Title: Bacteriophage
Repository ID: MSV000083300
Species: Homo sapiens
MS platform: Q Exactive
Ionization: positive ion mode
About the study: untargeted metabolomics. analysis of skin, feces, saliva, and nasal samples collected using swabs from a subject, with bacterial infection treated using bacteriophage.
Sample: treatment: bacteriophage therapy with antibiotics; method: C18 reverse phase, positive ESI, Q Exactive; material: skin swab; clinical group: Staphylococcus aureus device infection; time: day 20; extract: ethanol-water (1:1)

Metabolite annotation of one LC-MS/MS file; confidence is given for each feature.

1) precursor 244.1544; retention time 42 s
strong (>30%): 71.049 [C4H7O+] 86.096 [C5H12N+] 88.039 [C3H6NO2+] 98.097 [C6H12N+] 144.102 [C7H14NO2+] 198.149 [C11H20NO2+ (loss of CH2O2)] 226.144 [C12H20NO3+ (loss of H2O)] 244.154 [C12H22NO4+ (precursor)]
medium (5-30%): 84.044 [C4H6NO+] 116.107 [C6H14NO+] 128.107 [C7H14NO+] 132.101 [C6H14NO2+] 133.032 138.055 180.138 [C11H18NO+ (loss of CH2O2 + H2O)] 198.076 198.132 226.107
-> The ion is C12H22NO4+. Likely class: Carboxylic acids and derivatives.

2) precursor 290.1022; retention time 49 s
strong (>30%): 123.044 [C7H7O2+] 126.055 [C6H8NO2+] 290.102 [C15H16NO5+ (precursor)]
medium (5-30%): 95.049 [C6H7O+] 104.107 119.049 [C8H7O+] 147.044 [C9H7O2+] 165.055 [C9H9O3+] 251.853
weak (<5%): 65.032 84.045 [C4H6NO+]
-> Ion C15H16NO5+, likely [M+H]+ of C15H15NO5; structure open.
Chance of each structure for C15H15NO5 [M+H]+: Cc1c(O)c(=O)ccn1C(Cc1ccc(O)cc1)C(=O)O (0.30); Cc1cc(O)cc(=O)n1C(Cc1ccc(O)cc1)C(=O)O (in silico) (0.08); not listed (0.62)

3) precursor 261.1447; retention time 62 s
strong (>30%): 84.044 [C4H6NO+] 86.097 [C5H12N+] 132.102 [C6H14NO2+]
medium (5-30%): 130.050 [C5H8NO3+] 188.071 198.113 [C10H16NO3+ (loss of CH5NO2)] 215.060 244.118 [C11H18NO5+ (loss of NH3)] 249.034
-> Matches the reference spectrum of gamma-Glutamylleucine. Formula C11H20N2O5, ion [M+H]+, structure CC(C)CC(NC(=O)CCC(N)C(=O)O)C(=O)O. Regioisomers cannot be ruled out by MS2. Compound class: Carboxylic acids and derivatives.

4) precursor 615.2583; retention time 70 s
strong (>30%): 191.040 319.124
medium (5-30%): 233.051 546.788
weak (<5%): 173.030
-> Not annotated.

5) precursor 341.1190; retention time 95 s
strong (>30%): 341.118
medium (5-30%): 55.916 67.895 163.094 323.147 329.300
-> Not annotated.

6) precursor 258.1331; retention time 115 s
strong (>30%): 83.086 [C6H11+] 84.044 [C4H6NO+] 102.055 [C4H8NO2+] 111.080 [C7H11O+] 130.050 [C5H8NO3+] 148.060 [C5H10NO4+]
medium (5-30%): 55.055 [C4H7+] 56.965 84.960 189.043 212.128 [C11H18NO3+ (loss of CH2O2)] 234.952 258.134 [C12H20NO5+ (precursor)]
weak (<5%): 58.066 69.070 [C5H9+] 167.073 185.081 235.050
-> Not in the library, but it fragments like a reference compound (CCCCC=CC(=O)NC(CCC(N)=O)C(=O)O) offset by +0.9840 = +O -HN. So [M+H]+ of C12H19NO5. The formula is firmer than the structure.

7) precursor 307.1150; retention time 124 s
strong (>30%): 307.115 [C14H20NaO6+ (precursor)]
medium (5-30%): 87.044 [C4H7O2+] 103.039 [C4H7O3+]
weak (<5%): 127.888 131.071 [C6H11O3+]
-> The ion is C14H20NaO6+.

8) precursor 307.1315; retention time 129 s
strong (>30%): 76.022 [C2H6NS+] 162.022 [C5H8NO3S+] 179.048 [C5H11N2O3S+]
medium (5-30%): 55.055 [C4H7+] 69.070 [C5H9+] 83.086 [C6H11+] 111.080 [C7H11O+] 116.017 [C4H6NOS+] 139.049 [C6H7N2O2+] 144.011 [C5H6NO2S+] 243.053
weak (<5%): 58.995 87.044 129.090 [C7H13O2+] 186.095 214.089 [C10H16NO2S+ (loss of C2H7NO3)] 253.734 261.063
-> Ion C12H23N2O5S+, likely [M+H]+ of C12H22N2O5S; structure open. Likely class: Carboxylic acids and derivatives.

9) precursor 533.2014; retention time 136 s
strong (>30%): 167.070 [C9H11O3+] 217.086 [C13H13O3+]
medium (5-30%): 57.034 [C3H5O+] 73.029 [C3H5O2+] 107.049 [C7H7O+] 130.826 154.190 156.916 161.015 181.085 [C10H13O3+] 231.102 [C14H15O3+] 268.758 382.933 383.150 [C22H23O6+] 385.164 [C22H25O6+] 407.860 468.453 504.213
-> The ion is C27H33O11+.

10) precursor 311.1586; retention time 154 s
strong (>30%): 311.156 [C13H24N2NaO5+ (precursor)]
medium (5-30%): 73.065 [C4H9O+] 89.060 [C4H9O2+] 123.053 [C4H8N2NaO+] 151.048 [C5H8N2NaO2+] 152.032 [C5H7NNaO3+] 169.058 [C5H10N2NaO3+] 266.136 [C12H21NNaO4+ (loss of CH3NO)] 294.131 [C13H21NNaO5+ (loss of NH3)]
weak (<5%): 98.975 117.091 [C6H13O2+] 123.044 [C7H7O2+] 125.096 [C8H13O+] 133.086 [C6H13O3+] 183.100 [C8H16NaO3+] 207.101 [C12H15O3+] 225.112 [C12H17O4+ (loss of CH7N2NaO)] 293.141
-> Ion C13H24N2NaO5+, likely [M+Na]+ of C13H24N2O5; structure open. Likely class: Carboxylic acids and derivatives.
Chance of each structure for C13H24N2O5 [M+Na]+: 5-amino-2-(3-hydroxyoctanoylamino)-5-oxopentanoic acid, CCCCCC(O)CC(=O)NC(CCC(N)=O)C(=O)O (in silico) (0.15); CC(C)CCC(O)CC(=O)NC(CCC(N)=O)C(=O)O (in silico) (0.03); not listed (0.82)

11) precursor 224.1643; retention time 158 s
strong (>30%): 224.165 [C13H22NO2+ (precursor)]
medium (5-30%): 107.085 [C8H11+] 108.081 [C7H10N+] 109.101 [C8H13+] 121.101 [C9H13+] 135.104 [C9H13N+•] 178.159 [C12H20N+ (loss of CH2O2)]
weak (<5%): 67.054 [C5H7+] 72.081 [C4H10N+] 79.054 [C6H7+] 93.070 [C7H9+] 101.060 [C5H9O2+] 105.070 [C8H9+] 109.065 [C7H9O+] 116.071 [C5H10NO2+] 119.085 [C9H11+] 122.096 [C8H12N+] 136.112 [C9H14N+ (loss of C4H8O2)]
-> The ion is C13H22NO2+. Likely class: Carboxylic acids and derivatives.

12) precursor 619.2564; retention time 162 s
strong (>30%): 311.147 [C14H24NaO6+] 349.111 [C12H22NaO10+] 473.200 [C20H34NaO11+]
medium (5-30%): 203.053 [C6H12NaO6+] 249.146 [C13H22NaO3+] 289.089 [C10H18NaO8+] 293.137 [C14H22NaO5+] 331.100 [C12H20NaO9+] 452.020 457.146 538.859
-> Ion C26H44NaO15+, likely [M+Na]+ of C26H44O15; structure open. Likely class: Fatty Acyls.

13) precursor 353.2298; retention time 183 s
strong (>30%): 353.230 [C18H34NaO5+ (precursor)]
medium (5-30%): 335.219 [C18H32NaO4+ (loss of H2O)]
weak (<5%): 105.034 [C7H5O+] 126.055 237.110 [C11H18NaO4+] 295.153 [C14H24NaO5+ (loss of C4H10)] 335.186
-> Ion C18H34NaO5+, likely [M+Na]+ of C18H34O5; structure open.

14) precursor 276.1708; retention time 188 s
strong (>30%): 95.060 [C5H7N2+] 232.181 [C14H22N3+ (loss of CO2)]
medium (5-30%): 94.065 [C6H8N+] 138.128 [C9H16N+] 150.128 [C10H16N+] 162.103 [C9H12N3+] 188.143 [C13H18N+ (loss of C2H4N2O2)] 276.170 [C15H22N3O2+ (precursor)]
weak (<5%): 68.050
-> The ion is C15H22N3O2+.
Chance of each structure for C15H21N3O2 [M+H]+: CCCCCc1cccn1C(Cc1cnc[nH]1)C(=O)O (in silico) (0.12); not listed (0.88)

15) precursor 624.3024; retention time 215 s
strong (>30%): 85.029 [C4H5O2+] 103.039 [C4H7O3+] 107.049 [C7H7O+] 127.039 [C6H7O3+] 145.050 [C6H9O4+] 163.060 [C6H11O5+]
medium (5-30%): 69.034 [C4H5O+] 81.034 [C5H5O+] 97.028 [C5H5O2+] 99.044 [C5H7O2+] 109.028 [C6H5O2+] 187.060 [C8H11O5+] 205.071 [C8H13O6+] 247.081 [C10H15O7+] 271.081 [C12H15O7+] 283.169 [C19H23O2+]
weak (<5%): 95.049 [C6H7O+] 169.049 [C8H9O4+]
-> Ion C31H46NO12+, likely [M+NH4]+ of C31H42O12; structure open. Likely class: Saccharolipids.
Chance of each structure for C31H42O12 [M+NH4]+: CC(O)(CC(=O)O)CC(=O)OCC1OC(OC(CCCCc2ccc(O)cc2)CCc2ccc(O)cc2)C(O)C(O)C1O (in silico) (0.15); not listed (0.85)

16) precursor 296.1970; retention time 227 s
strong (>30%): 279.171 [C15H23N2O3+ (loss of NH3)]
medium (5-30%): 70.065 [C4H8N+] 113.071 [C5H9N2O+] 138.128 [C9H16N+] 164.107 [C10H14NO+] 190.159 [C13H20N+] 233.165 [C14H21N2O+ (loss of CH5NO2)] 235.181 [C14H23N2O+ (loss of CH3NO2)] 296.197 [C15H26N3O3+ (precursor)]
weak (<5%): 120.081 165.102 236.165 261.160
-> Ion C15H26N3O3+, likely [M+H]+ of C15H25N3O3; structure open.

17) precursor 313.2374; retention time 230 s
strong (>30%): 55.055 [C4H7+] 67.055 [C5H7+] 69.070 [C5H9+] 81.070 [C6H9+] 83.086 [C6H11+] 93.070 [C7H9+] 95.086 [C7H11+] 97.101 [C7H13+] 107.086 [C8H11+] 109.101 [C8H13+] 121.101 [C9H13+] 123.081 [C8H11O+] 125.096 [C8H13O+] 135.117 [C10H15+] 139.112 [C9H15O+] 140.107 277.216 [C18H29O2+ (loss of 2 H2O)] 295.227 [C18H31O3+ (loss of H2O)]
-> The ion is C18H33O4+.

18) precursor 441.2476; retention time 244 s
strong (>30%): 95.049 [C6H7O+] 117.070 [C9H9+] 143.086 [C11H11+] 201.127 [C14H17O+] 441.246 [C23H37O8+ (precursor)]
medium (5-30%): 71.049 79.055 [C6H7+] 81.070 [C6H9+] 91.054 [C7H7+] 105.070 [C8H9+] 107.085 [C8H11+] 121.065 [C8H9O+] 125.096 [C8H13O+] 129.070 [C10H9+] 131.086 [C10H11+] 155.086 [C12H11+] 159.117 [C12H15+] 183.117 [C14H15+]
-> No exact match. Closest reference: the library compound, C=CC1(C)CC(OC(=O)C(=C)C(O)CO)C(C(=C)C(=O)OC)C(O)C1C(=C)CO ([M+H]+ 411.2013), shifted by +30.0470 (+C2H6). Likely C23H36O8, observed as [M+H]+. The link is tentative.

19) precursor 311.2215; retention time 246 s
strong (>30%): 67.055 [C5H7+] 71.086 [C5H11+] 95.085 [C7H11+] 99.080 [C6H11O+] 109.101 [C8H13+] 139.112 [C9H15O+] 151.112 [C10H15O+] 293.211 [C18H29O3+ (loss of H2O)] 311.220 [C18H31O4+ (precursor)]
medium (5-30%): 81.070 [C6H9+] 83.086 [C6H11+] 93.070 [C7H9+] 97.101 [C7H13+] 107.086 [C8H11+] 125.096 [C8H13O+] 173.118 177.127 [C12H17O+] 275.201
-> Level 3: related to FA 18:3;O, with +O (+15.9949 Da). That gives C18H30O4 ([M+H]+). Most simply an extra oxygen (hydroxylated or oxidized form), position undetermined. The formula is firmer than the structure.

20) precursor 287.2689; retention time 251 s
strong (>30%): 226.217 [C14H28NO+ (loss of C2H7NO)]
medium (5-30%): 270.243 [C16H32NO2+ (loss of NH3)] 287.269 [C16H35N2O2+ (precursor)]
weak (<5%): 88.076
-> Ion C16H35N2O2+, likely [M+H]+ of C16H34N2O2; structure open.
Chance of each structure for C16H34N2O2 [M+H]+: N-[2-(2-hydroxyethylamino)ethyl]dodecanamide, CCCCCCCCCCCC(=O)NCCNCCO (0.23); not listed (0.77)

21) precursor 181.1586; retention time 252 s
strong (>30%): 55.055 [C4H7+] 69.070 [C5H9+] 81.070 [C6H9+] 83.086 [C6H11+ (loss of C6H10O)] 93.070 [C7H9+ (loss of C5H12O)] 95.085 [C7H11+ (loss of C5H10O)] 97.101 [C7H13+ (loss of C5H8O)] 107.086 [C8H11+ (loss of C4H10O)] 121.101 [C9H13+ (loss of C3H8O)] 163.148 [C12H19+ (loss of H2O)] 181.159 [C12H21O+ (precursor)]
medium (5-30%): 67.055 [C5H7+] 71.050 [C4H7O+] 79.054 [C6H7+] 97.065 [C6H9O+ (loss of C6H12)] 135.080 135.117 [C10H15+ (loss of C2H6O)] 163.112
-> The ion is C12H21O+.

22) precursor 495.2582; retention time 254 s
strong (>30%): 207.065 [C11H11O4+] 291.122 [C16H19O5+] 305.138 [C17H21O5+] 323.149 [C17H23O6+]
medium (5-30%): 107.049 [C7H7O+] 125.096 [C8H13O+] 147.044 [C9H7O2+] 167.070 [C9H11O3+] 175.039 [C10H7O3+] 177.055 [C10H9O3+] 183.065 [C9H11O4+] 195.065 [C10H11O4+] 221.081 [C12H13O4+] 245.117 [C15H17O3+] 273.112 [C16H17O4+] 277.144 [C16H21O4+] 287.128 [C17H19O4+] 335.148
-> The ion is C26H39O9+.

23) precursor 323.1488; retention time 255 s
strong (>30%): 107.049 [C7H7O+] 147.044 [C9H7O2+] 177.055 [C10H9O3+] 207.065 [C11H11O4+] 291.122 [C16H19O5+ (loss of CH4O)] 305.139 [C17H21O5+ (loss of H2O)]
medium (5-30%): 69.070 [C5H9+] 81.070 [C6H9+] 93.070 [C7H9+] 95.086 [C7H11+] 107.085 [C8H11+] 153.091 [C9H13O2+] 167.070 [C9H11O3+] 183.065 [C9H11O4+] 193.049 [C10H9O4+] 273.113 [C16H17O4+ (loss of CH6O2)] 287.129 [C17H19O4+ (loss of 2 H2O)] 323.149 [C17H23O6+ (precursor)]
-> The ion is C17H23O6+.

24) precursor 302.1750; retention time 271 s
strong (>30%): 138.128 [C9H16N+] 302.175 [C18H24NO3+ (precursor)]
medium (5-30%): 107.049 119.049 [C8H7O+] 123.044 [C7H7O2+] 147.044 [C9H7O2+] 165.055 [C9H9O3+] 256.170 [C17H22NO+ (loss of CH2O2)]
weak (<5%): 68.050 95.049 [C6H7O+] 121.065 [C8H9O+] 136.111 [C9H14N+] 150.128 178.122 186.091 232.097 241.236 254.155 [C17H20NO+ (loss of CH4O2)]
-> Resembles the [M+H]+ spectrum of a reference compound (O=C(O)C(Cc1ccc(O)cc1)NCCCc1ccccc1, m/z 300.1594); the precursor differs by +H2. Ion C18H24NO3+, neutral C18H23NO3. The formula is firmer than the structure.

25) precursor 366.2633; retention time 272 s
strong (>30%): 348.254 [C21H34NO3+ (loss of H2O)]
medium (5-30%): 69.070 [C5H9+] 71.086 [C5H11+] 81.070 [C6H9+] 93.070 [C7H9+] 95.086 [C7H11+] 99.080 [C6H11O+] 102.055 [C4H8NO2+] 109.101 [C8H13+] 121.101 [C9H13+] 123.116 [C9H15+] 147.117 [C11H15+] 156.065 [C7H10NO3+] 170.081 [C8H12NO3+] 210.113 [C11H16NO3+] 212.128 [C11H18NO3+] 348.294 366.267 [C21H36NO4+ (precursor)]
-> Ion C21H36NO4+, likely [M+H]+ of C21H35NO4; structure open.

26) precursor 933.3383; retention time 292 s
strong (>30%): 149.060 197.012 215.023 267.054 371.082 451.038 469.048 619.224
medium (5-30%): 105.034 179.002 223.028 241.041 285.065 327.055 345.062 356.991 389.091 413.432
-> Unassigned.

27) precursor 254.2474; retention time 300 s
strong (>30%): 254.248 [C16H32NO+ (precursor)]
medium (5-30%): 57.070 [C4H9+] 71.086 [C5H11+] 72.089 81.070 [C6H9+] 82.073 95.085 [C7H11+] 142.131
weak (<5%): 58.074 67.054 [C5H7+] 69.070 [C5H9+] 85.101 [C6H13+] 96.089 110.105 123.117 [C9H15+] 124.120 141.127 [C9H17O+] 236.244
-> The ion is C16H32NO+.

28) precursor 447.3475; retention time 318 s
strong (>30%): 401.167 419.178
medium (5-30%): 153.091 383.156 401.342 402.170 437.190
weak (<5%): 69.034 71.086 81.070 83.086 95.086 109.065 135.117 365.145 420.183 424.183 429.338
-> No annotation.

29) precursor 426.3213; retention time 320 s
strong (>30%): 89.060 268.190 [C15H26NO3+] 362.306 [C23H40NO2+ (loss of CH2O2 + H2O)] 380.317 [C23H42NO3+ (loss of CH2O2)] 426.321 [C24H44NO5+ (precursor)]
medium (5-30%): 57.070 [C4H9+] 71.086 [C5H11+] 81.070 [C6H9+] 83.086 [C6H11+] 133.086 142.087 [C7H12NO2+] 154.086 [C8H12NO2+] 210.222 [C14H28N+] 224.238 [C15H30N+] 236.201 [C15H26NO+] 254.212 [C15H28NO2+] 282.206 [C16H28NO3+] 408.313
-> The ion is C24H44NO5+.
